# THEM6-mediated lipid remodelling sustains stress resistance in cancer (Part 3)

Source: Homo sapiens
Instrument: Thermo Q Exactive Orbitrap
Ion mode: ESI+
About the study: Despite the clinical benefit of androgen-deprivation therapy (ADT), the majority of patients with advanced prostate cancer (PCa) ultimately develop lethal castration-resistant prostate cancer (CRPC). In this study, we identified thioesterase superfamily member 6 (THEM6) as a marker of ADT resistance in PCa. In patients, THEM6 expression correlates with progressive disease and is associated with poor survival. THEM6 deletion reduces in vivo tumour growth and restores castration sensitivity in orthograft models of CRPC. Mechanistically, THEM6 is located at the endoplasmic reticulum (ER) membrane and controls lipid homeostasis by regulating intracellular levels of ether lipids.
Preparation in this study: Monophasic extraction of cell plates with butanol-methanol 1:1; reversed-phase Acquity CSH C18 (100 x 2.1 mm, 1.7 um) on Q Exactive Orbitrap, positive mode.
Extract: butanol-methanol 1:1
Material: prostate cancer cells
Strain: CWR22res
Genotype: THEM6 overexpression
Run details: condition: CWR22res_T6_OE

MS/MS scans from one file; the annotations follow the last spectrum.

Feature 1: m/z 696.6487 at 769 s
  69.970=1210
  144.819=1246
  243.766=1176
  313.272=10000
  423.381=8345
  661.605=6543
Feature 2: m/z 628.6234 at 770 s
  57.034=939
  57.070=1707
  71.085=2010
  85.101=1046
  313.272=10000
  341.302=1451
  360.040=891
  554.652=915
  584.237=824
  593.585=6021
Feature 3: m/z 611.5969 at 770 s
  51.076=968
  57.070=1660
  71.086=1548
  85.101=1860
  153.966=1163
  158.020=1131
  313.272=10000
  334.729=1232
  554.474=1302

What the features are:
1 (696.6487): Best ion formula, uncertain: C43H86NO5+.
Peak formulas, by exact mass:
m/z 313.272 C19H37O3+
m/z 423.381 C27H51O3+
2 (628.6234): Ion C39H82NO4+, likely [M+NH4]+ of C39H78O4; structure open. Likely class: Glycerolipids.
Peak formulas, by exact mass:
m/z 57.034 C3H5O+
m/z 57.070 C4H9+
m/z 71.085 C5H11+
m/z 85.101 C6H13+
m/z 313.272 C19H37O3+
m/z 593.585 C39H77O3+ (loss of H2O + NH3)
3 (611.5969): The ion is C39H79O4+. Likely class: Glycerolipids.
Peak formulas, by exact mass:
m/z 57.070 C4H9+
m/z 71.086 C5H11+
m/z 85.101 C6H13+
m/z 313.272 C19H37O3+
